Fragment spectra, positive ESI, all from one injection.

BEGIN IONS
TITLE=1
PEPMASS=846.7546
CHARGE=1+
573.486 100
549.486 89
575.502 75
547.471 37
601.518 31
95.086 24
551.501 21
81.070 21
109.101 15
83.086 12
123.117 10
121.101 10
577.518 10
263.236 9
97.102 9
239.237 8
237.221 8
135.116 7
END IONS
[M+NH4]+ of TG 50:3, C53H96O6 (rule-based lipid annotation). tR 16.6 min. CE 25.
Annotated peaks: 81.070 C6H9+; 83.086 C6H11+; 95.086 C7H11+; 97.102 C7H13+; 109.101 C8H13+; 121.101 C9H13+; 123.117 C9H15+; 135.116 C10H15+; 237.221 C16H29O+; 239.237 C16H31O+; 547.471 C35H63O4+; 549.486 C35H65O4+; 573.486 C37H65O4+; 575.502 C37H67O4+; 577.518 C37H69O4+; 601.518 C39H69O4+

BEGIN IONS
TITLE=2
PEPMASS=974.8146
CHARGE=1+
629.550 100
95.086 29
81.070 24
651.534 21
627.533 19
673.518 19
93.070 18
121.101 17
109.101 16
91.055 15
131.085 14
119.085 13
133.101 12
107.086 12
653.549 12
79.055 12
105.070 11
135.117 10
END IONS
Best ion formula, uncertain: C63H108NO6+. tR 16.4 min. CE 25.
Annotated peaks: 79.055 C6H7+; 81.070 C6H9+; 91.055 C7H7+; 93.070 C7H9+; 95.086 C7H11+; 105.070 C8H9+; 107.086 C8H11+; 109.101 C8H13+; 119.085 C9H11+; 121.101 C9H13+; 131.085 C10H11+; 133.101 C10H13+; 135.117 C10H15+; 627.533 C41H71O4+; 629.550 C41H73O4+; 651.534 C43H71O4+; 653.549 C43H73O4+; 673.518 C45H69O4+

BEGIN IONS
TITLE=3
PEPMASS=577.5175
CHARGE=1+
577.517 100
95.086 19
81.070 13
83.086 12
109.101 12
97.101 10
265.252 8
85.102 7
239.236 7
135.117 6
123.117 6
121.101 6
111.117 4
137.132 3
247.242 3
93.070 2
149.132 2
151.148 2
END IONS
Composition C37H69O4+; not identified further. Class: Glycerolipids. Confidence 1.00. tR 16.5 min. CE 25.
Annotated peaks: 81.070 C6H9+; 83.086 C6H11+; 85.102 C6H13+; 93.070 C7H9+; 95.086 C7H11+; 97.101 C7H13+; 109.101 C8H13+; 111.117 C8H15+; 121.101 C9H13+; 123.117 C9H15+; 135.117 C10H15+; 137.132 C10H17+; 149.132 C11H17+; 151.148 C11H19+; 239.236 C16H31O+; 247.242 C18H31+; 265.252 C18H33O+; 577.517 precursor

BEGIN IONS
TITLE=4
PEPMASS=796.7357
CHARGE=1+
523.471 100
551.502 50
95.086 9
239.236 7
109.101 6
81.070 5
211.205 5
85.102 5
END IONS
triacylglycerol; TG 46:0; C49H94O6; [M+NH4]+. tR 16.6 min. CE 25.
Annotated peaks: 81.070 C6H9+; 85.102 C6H13+; 95.086 C7H11+; 109.101 C8H13+; 211.205 C14H27O+; 523.471 C33H63O4+; 551.502 C35H67O4+

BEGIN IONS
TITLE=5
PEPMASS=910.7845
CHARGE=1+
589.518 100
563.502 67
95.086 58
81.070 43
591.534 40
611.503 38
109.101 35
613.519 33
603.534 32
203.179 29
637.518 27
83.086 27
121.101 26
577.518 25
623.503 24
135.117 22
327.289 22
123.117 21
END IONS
Best ion formula, uncertain: C58H104NO6+. tR 16.4 min. CE 25.
Annotated peaks: 81.070 C6H9+; 83.086 C6H11+; 95.086 C7H11+; 109.101 C8H13+; 121.101 C9H13+; 123.117 C9H15+; 135.117 C10H15+; 203.179 C15H23+; 327.289 C20H39O3+; 563.502 C36H67O4+; 577.518 C37H69O4+; 589.518 C38H69O4+; 591.534 C38H71O4+; 603.534 C39H71O4+; 611.503 C40H67O4+; 613.519 C40H69O4+; 623.503 C41H67O4+; 637.518 C42H69O4+

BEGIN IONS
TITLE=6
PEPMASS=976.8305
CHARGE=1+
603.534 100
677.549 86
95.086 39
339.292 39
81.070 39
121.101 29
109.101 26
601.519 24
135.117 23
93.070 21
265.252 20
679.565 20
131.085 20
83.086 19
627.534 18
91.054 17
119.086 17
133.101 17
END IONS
Composition C63H110NO6+; not identified further. Class: Glycerolipids. Confidence 0.99. tR 16.5 min. CE 25.
Annotated peaks: 81.070 C6H9+; 83.086 C6H11+; 91.054 C7H7+; 93.070 C7H9+; 95.086 C7H11+; 109.101 C8H13+; 119.086 C9H11+; 121.101 C9H13+; 131.085 C10H11+; 133.101 C10H13+; 135.117 C10H15+; 339.292 C24H37N+•; 601.519 C39H69O4+; 603.534 C39H71O4+; 627.534 C41H71O4+; 677.549 C45H73O4+; 679.565 C45H75O4+

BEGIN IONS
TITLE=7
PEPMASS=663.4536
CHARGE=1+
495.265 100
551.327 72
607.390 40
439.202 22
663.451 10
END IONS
[M+H]+ of Tris(2,4-di-tert-butylphenyl)phosphate (C42H63O4P); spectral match. CC(C)(C)c1ccc(OP(=O)(Oc2ccc(C(C)(C)C)cc2C(C)(C)C)Oc2ccc(C(C)(C)C)cc2C(C)(C)C)c(C(C)(C)C)c1. Compound class: Organic acids and derivatives / Organic phosphoric acids and derivatives. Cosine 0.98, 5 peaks. tR 16.5 min. CE 25.
Annotated peaks: 439.202 C26H32O4P+; 495.265 C30H40O4P+; 551.327 C34H48O4P+; 607.390 C38H56O4P+ (C4H8 lost); 663.451 precursor

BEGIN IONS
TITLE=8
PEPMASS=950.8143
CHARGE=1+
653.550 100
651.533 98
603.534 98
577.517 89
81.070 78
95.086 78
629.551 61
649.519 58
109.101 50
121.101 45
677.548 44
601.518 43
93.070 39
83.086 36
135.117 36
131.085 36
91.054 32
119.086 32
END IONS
[M+NH4]+ of TG 58:7, C61H104O6 (rule-based lipid annotation). tR 16.5 min. CE 25.
Annotated peaks: 81.070 C6H9+; 83.086 C6H11+; 91.054 C7H7+; 93.070 C7H9+; 95.086 C7H11+; 109.101 C8H13+; 119.086 C9H11+; 121.101 C9H13+; 131.085 C10H11+; 135.117 C10H15+; 577.517 C37H69O4+; 601.518 C39H69O4+; 603.534 C39H71O4+; 629.551 C41H73O4+; 649.519 C43H69O4+; 651.533 C43H71O4+; 653.550 C43H73O4+; 677.548 C45H73O4+

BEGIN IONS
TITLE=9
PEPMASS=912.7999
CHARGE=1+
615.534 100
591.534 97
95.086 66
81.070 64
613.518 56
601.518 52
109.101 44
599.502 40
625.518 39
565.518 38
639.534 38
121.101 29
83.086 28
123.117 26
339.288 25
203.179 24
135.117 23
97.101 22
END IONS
Level 3: TG 55:5 | C58H102O6 | [M+NH4]+. Sum composition; the individual chains are not resolved. tR 16.6 min. CE 25.
Annotated peaks: 81.070 C6H9+; 83.086 C6H11+; 95.086 C7H11+; 97.101 C7H13+; 109.101 C8H13+; 121.101 C9H13+; 123.117 C9H15+; 135.117 C10H15+; 203.179 C15H23+; 339.288 C21H39O3+; 565.518 C36H69O4+; 591.534 C38H71O4+; 599.502 C39H67O4+; 601.518 C39H69O4+; 613.518 C40H69O4+; 615.534 C40H71O4+; 625.518 C41H69O4+; 639.534 C42H71O4+

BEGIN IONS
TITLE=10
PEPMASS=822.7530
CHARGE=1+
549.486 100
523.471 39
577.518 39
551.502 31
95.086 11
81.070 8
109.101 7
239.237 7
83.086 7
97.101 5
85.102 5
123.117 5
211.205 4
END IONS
Level 3: TG 48:1 | C51H96O6 | [M+NH4]+. tR 16.6 min. CE 25.
Annotated peaks: 81.070 C6H9+; 83.086 C6H11+; 85.102 C6H13+; 95.086 C7H11+; 97.101 C7H13+; 109.101 C8H13+; 123.117 C9H15+; 211.205 C14H27O+; 239.237 C16H31O+; 523.471 C33H63O4+; 549.486 C35H65O4+; 551.502 C35H67O4+; 577.518 C37H69O4+

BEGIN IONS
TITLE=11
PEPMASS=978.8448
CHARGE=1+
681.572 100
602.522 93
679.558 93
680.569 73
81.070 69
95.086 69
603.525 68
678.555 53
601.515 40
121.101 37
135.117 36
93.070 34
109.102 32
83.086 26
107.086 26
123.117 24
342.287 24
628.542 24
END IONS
Composition C63H112NO6+; not identified further. Class: Glycerolipids. Confidence 0.99. tR 16.4 min. CE 25.
Annotated peaks: 81.070 C6H9+; 83.086 C6H11+; 93.070 C7H9+; 95.086 C7H11+; 107.086 C8H11+; 109.102 C8H13+; 121.101 C9H13+; 123.117 C9H15+; 135.117 C10H15+; 603.525 C38H69NO4+•; 628.542 C41H72O4+•; 681.572 C44H75NO4+•

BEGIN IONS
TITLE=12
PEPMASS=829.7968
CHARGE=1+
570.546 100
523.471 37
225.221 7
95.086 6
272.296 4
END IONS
No annotation. tR 16.5 min. CE 25.

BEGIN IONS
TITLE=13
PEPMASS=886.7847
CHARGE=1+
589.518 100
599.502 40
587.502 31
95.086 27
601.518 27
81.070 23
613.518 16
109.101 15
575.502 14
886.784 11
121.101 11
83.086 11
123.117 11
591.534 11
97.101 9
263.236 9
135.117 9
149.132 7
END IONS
Level 3: TG 53:4 | C56H100O6 | [M+NH4]+. tR 16.6 min. CE 25.
Annotated peaks: 81.070 C6H9+; 83.086 C6H11+; 95.086 C7H11+; 97.101 C7H13+; 109.101 C8H13+; 121.101 C9H13+; 123.117 C9H15+; 135.117 C10H15+; 149.132 C11H17+; 587.502 C38H67O4+; 589.518 C38H69O4+; 591.534 C38H71O4+; 599.502 C39H67O4+; 601.518 C39H69O4+; 613.518 C40H69O4+; 886.784 precursor

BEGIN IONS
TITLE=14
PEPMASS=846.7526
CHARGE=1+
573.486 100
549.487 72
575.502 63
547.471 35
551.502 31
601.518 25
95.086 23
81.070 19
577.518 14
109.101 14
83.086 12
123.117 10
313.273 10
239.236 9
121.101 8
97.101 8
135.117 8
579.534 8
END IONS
[M+NH4]+ of TG 50:3, C53H96O6 (rule-based lipid annotation). Sum composition; the individual chains are not resolved. tR 16.5 min. CE 25.
Annotated peaks: 81.070 C6H9+; 83.086 C6H11+; 95.086 C7H11+; 97.101 C7H13+; 109.101 C8H13+; 121.101 C9H13+; 123.117 C9H15+; 135.117 C10H15+; 313.273 C19H37O3+; 547.471 C35H63O4+; 549.487 C35H65O4+; 551.502 C35H67O4+; 573.486 C37H65O4+; 575.502 C37H67O4+; 577.518 C37H69O4+; 579.534 C37H71O4+; 601.518 C39H69O4+

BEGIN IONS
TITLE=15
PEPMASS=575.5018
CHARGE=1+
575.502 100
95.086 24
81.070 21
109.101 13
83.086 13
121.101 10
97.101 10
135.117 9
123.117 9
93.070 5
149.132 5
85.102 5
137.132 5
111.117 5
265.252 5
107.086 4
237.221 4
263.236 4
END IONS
Composition C37H67O4+; not identified further. Class: Glycerolipids. Confidence 1.00. tR 16.5 min. CE 25.
Annotated peaks: 81.070 C6H9+; 83.086 C6H11+; 85.102 C6H13+; 93.070 C7H9+; 95.086 C7H11+; 97.101 C7H13+; 107.086 C8H11+; 109.101 C8H13+; 111.117 C8H15+; 121.101 C9H13+; 123.117 C9H15+; 135.117 C10H15+; 137.132 C10H17+; 149.132 C11H17+; 237.221 C16H29O+; 263.236 C18H31O+; 265.252 C18H33O+; 575.502 precursor

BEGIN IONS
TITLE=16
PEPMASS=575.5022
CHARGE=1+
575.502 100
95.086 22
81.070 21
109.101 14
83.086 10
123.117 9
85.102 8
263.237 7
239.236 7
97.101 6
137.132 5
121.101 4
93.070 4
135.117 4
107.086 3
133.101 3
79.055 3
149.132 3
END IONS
Composition C37H67O4+; not identified further. Class: Glycerolipids. Confidence 1.00. tR 16.4 min. CE 25.
Annotated peaks: 79.055 C6H7+; 81.070 C6H9+; 83.086 C6H11+; 85.102 C6H13+; 93.070 C7H9+; 95.086 C7H11+; 97.101 C7H13+; 107.086 C8H11+; 109.101 C8H13+; 121.101 C9H13+; 123.117 C9H15+; 133.101 C10H13+; 135.117 C10H15+; 137.132 C10H17+; 149.132 C11H17+; 263.237 C18H31O+; 575.502 precursor

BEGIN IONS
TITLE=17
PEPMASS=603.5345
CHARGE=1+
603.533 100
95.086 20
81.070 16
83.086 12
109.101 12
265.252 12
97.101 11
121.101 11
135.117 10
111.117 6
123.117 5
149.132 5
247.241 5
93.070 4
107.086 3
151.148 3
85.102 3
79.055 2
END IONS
Composition C39H71O4+; not identified further. Class: Glycerolipids. Confidence 1.00. tR 16.5 min. CE 25.
Annotated peaks: 79.055 C6H7+; 81.070 C6H9+; 83.086 C6H11+; 85.102 C6H13+; 93.070 C7H9+; 95.086 C7H11+; 97.101 C7H13+; 107.086 C8H11+; 109.101 C8H13+; 111.117 C8H15+; 121.101 C9H13+; 123.117 C9H15+; 135.117 C10H15+; 149.132 C11H17+; 151.148 C11H19+; 603.533 precursor

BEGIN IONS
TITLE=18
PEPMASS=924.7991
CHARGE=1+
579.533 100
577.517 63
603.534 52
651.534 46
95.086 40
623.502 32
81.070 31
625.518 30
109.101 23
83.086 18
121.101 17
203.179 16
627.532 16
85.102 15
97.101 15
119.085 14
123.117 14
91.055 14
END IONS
Lipid: TG 56:6 (C59H102O6, [M+NH4]+). tR 16.6 min. CE 25.
Annotated peaks: 81.070 C6H9+; 83.086 C6H11+; 85.102 C6H13+; 91.055 C7H7+; 95.086 C7H11+; 97.101 C7H13+; 109.101 C8H13+; 119.085 C9H11+; 121.101 C9H13+; 123.117 C9H15+; 203.179 C15H23+; 603.534 C39H71O4+; 623.502 C41H67O4+; 625.518 C41H69O4+; 651.534 C43H71O4+

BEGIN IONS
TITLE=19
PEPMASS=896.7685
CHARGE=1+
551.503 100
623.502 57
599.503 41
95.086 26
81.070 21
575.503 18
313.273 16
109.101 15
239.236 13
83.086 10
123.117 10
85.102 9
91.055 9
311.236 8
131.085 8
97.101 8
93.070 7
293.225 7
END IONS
triacylglycerol; TG 54:6; C57H98O6; [M+NH4]+. tR 16.4 min. CE 25.
Annotated peaks: 81.070 C6H9+; 83.086 C6H11+; 85.102 C6H13+; 91.055 C7H7+; 93.070 C7H9+; 95.086 C7H11+; 97.101 C7H13+; 109.101 C8H13+; 123.117 C9H15+; 131.085 C10H11+; 239.236 C16H31O+; 551.503 C35H67O4+; 575.503 C37H67O4+; 599.503 C39H67O4+; 623.502 C41H67O4+

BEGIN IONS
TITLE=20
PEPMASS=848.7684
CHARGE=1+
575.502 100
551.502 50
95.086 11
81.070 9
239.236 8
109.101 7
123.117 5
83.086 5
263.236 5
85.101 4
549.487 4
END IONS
Lipid: TG 50:2 (C53H98O6, [M+NH4]+). tR 16.6 min. CE 25.
Annotated peaks: 81.070 C6H9+; 83.086 C6H11+; 85.101 C6H13+; 95.086 C7H11+; 109.101 C8H13+; 123.117 C9H15+; 239.236 C16H31O+; 263.236 C18H31O+; 549.487 C35H65O4+; 551.502 C35H67O4+; 575.502 C37H67O4+

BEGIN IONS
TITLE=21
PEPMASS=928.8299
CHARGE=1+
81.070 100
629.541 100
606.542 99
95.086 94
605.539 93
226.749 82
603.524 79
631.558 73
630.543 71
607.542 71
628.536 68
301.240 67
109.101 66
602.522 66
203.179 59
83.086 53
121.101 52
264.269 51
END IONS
Composition C59H110NO6+; not identified further. Class: Glycerolipids. Confidence 0.98. tR 16.5 min. CE 25.
Annotated peaks: 81.070 C6H9+; 83.086 C6H11+; 95.086 C7H11+; 109.101 C8H13+; 121.101 C9H13+; 203.179 C15H23+; 264.269 C18H34N+; 301.240 C20H31NO+•; 603.524 C38H69NO4+•; 605.539 C38H71NO4+•; 629.541 C40H71NO4+•

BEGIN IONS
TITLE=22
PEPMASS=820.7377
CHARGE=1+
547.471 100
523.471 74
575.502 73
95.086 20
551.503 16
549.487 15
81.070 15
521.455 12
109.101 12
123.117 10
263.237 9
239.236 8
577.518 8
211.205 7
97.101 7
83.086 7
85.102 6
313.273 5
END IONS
Lipid: TG 48:2 (C51H94O6, [M+NH4]+). tR 16.4 min. CE 25.
Annotated peaks: 81.070 C6H9+; 83.086 C6H11+; 85.102 C6H13+; 95.086 C7H11+; 97.101 C7H13+; 109.101 C8H13+; 123.117 C9H15+; 211.205 C14H27O+; 239.236 C16H31O+; 263.237 C18H31O+; 521.455 C33H61O4+; 523.471 C33H63O4+; 547.471 C35H63O4+; 549.487 C35H65O4+; 551.503 C35H67O4+; 575.502 C37H67O4+; 577.518 C37H69O4+

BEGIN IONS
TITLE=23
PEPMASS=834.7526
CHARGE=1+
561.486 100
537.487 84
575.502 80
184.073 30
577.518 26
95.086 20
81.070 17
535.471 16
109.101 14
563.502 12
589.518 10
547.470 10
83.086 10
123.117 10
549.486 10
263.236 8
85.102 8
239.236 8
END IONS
[M+NH4]+ of TG 49:2, C52H96O6 (rule-based lipid annotation). tR 16.5 min. CE 25.
Annotated peaks: 81.070 C6H9+; 83.086 C6H11+; 85.102 C6H13+; 95.086 C7H11+; 109.101 C8H13+; 123.117 C9H15+; 239.236 C16H31O+; 263.236 C18H31O+; 535.471 C34H63O4+; 537.487 C34H65O4+; 549.486 C35H65O4+; 561.486 C36H65O4+; 563.502 C36H67O4+; 575.502 C37H67O4+; 577.518 C37H69O4+; 589.518 C38H69O4+

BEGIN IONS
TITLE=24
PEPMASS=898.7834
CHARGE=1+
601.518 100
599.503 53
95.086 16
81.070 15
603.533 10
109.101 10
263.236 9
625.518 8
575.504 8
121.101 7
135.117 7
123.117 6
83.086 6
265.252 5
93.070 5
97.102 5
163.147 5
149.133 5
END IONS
[M+NH4]+ of TG 54:5, C57H100O6 (rule-based lipid annotation). tR 16.4 min. CE 25.
Annotated peaks: 81.070 C6H9+; 83.086 C6H11+; 93.070 C7H9+; 95.086 C7H11+; 97.102 C7H13+; 109.101 C8H13+; 121.101 C9H13+; 123.117 C9H15+; 135.117 C10H15+; 149.133 C11H17+; 163.147 C12H19+; 263.236 C18H31O+; 575.504 C37H67O4+; 599.503 C39H67O4+; 601.518 C39H69O4+; 603.533 C39H71O4+; 625.518 C41H69O4+

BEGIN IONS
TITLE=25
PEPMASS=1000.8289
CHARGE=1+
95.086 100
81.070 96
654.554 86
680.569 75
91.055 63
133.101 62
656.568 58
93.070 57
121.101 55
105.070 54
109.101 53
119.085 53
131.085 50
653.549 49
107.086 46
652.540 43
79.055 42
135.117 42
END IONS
Composition C65H110NO6+; not identified further. Class: Glycerolipids. Confidence 0.98. tR 16.4 min. CE 25.
Annotated peaks: 79.055 C6H7+; 81.070 C6H9+; 91.055 C7H7+; 93.070 C7H9+; 95.086 C7H11+; 105.070 C8H9+; 107.086 C8H11+; 109.101 C8H13+; 119.085 C9H11+; 121.101 C9H13+; 131.085 C10H11+; 133.101 C10H13+; 135.117 C10H15+; 653.549 C43H73O4+

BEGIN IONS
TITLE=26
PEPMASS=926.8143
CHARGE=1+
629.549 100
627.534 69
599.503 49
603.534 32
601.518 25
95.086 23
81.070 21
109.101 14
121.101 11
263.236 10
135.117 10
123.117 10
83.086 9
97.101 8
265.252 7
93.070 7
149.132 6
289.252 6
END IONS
Level 3: TG 56:5 | C59H104O6 | [M+NH4]+. tR 16.6 min. CE 25.
Annotated peaks: 81.070 C6H9+; 83.086 C6H11+; 93.070 C7H9+; 95.086 C7H11+; 97.101 C7H13+; 109.101 C8H13+; 121.101 C9H13+; 123.117 C9H15+; 135.117 C10H15+; 149.132 C11H17+; 263.236 C18H31O+; 599.503 C39H67O4+; 601.518 C39H69O4+; 603.534 C39H71O4+; 627.534 C41H71O4+; 629.549 C41H73O4+

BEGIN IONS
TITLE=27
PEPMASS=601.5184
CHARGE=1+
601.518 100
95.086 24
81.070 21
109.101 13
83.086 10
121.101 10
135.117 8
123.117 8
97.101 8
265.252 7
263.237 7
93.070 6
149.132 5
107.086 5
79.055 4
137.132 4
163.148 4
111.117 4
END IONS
Composition C39H69O4+; not identified further. Class: Glycerolipids. Confidence 1.00. tR 16.6 min. CE 25.
Annotated peaks: 79.055 C6H7+; 81.070 C6H9+; 83.086 C6H11+; 93.070 C7H9+; 95.086 C7H11+; 97.101 C7H13+; 107.086 C8H11+; 109.101 C8H13+; 111.117 C8H15+; 121.101 C9H13+; 123.117 C9H15+; 135.117 C10H15+; 137.132 C10H17+; 149.132 C11H17+; 163.148 C12H19+; 263.237 C18H31O+; 265.252 C18H33O+; 601.518 precursor

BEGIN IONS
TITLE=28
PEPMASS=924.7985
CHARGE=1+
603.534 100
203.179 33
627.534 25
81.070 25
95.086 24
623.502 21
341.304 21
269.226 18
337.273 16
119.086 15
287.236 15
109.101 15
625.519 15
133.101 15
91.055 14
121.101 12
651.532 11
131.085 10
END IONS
Level 3: TG 56:6 | C59H102O6 | [M+NH4]+. tR 16.5 min. CE 25.
Annotated peaks: 81.070 C6H9+; 91.055 C7H7+; 95.086 C7H11+; 109.101 C8H13+; 119.086 C9H11+; 121.101 C9H13+; 131.085 C10H11+; 133.101 C10H13+; 203.179 C15H23+; 269.226 C20H29+; 287.236 C20H31O+; 341.304 C21H41O3+; 603.534 C39H71O4+; 623.502 C41H67O4+; 625.519 C41H69O4+; 627.534 C41H71O4+

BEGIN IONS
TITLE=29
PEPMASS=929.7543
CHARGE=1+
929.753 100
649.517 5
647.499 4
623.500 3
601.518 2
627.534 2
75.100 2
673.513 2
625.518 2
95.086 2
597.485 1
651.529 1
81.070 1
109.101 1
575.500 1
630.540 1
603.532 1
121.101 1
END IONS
Best ion formula, uncertain: C59H102NaO6+. tR 16.4 min. CE 25.
Annotated peaks: 81.070 C6H9+; 95.086 C7H11+; 109.101 C8H13+; 121.101 C9H13+; 575.500 C35H68NaO4+; 597.485 C37H66NaO4+; 603.532 C37H72NaO4+; 623.500 C39H68NaO4+; 630.540 C44H70O2+•; 649.517 C41H70NaO4+; 929.753 precursor

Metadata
Source: Mus musculus
MS platform: Thermo Q Exactive Plus Orbitrap
Sample metadata: material: liver; treatment: 24 h fasting then N-acetylcysteine; genotype: wild type; time: 3 h NAC; method: positive mode, reversed phase C18; chromatography: Reversed phase; ACQUITY UPLC CSH C18 (100 x 2.1mm,1.7um)
Title: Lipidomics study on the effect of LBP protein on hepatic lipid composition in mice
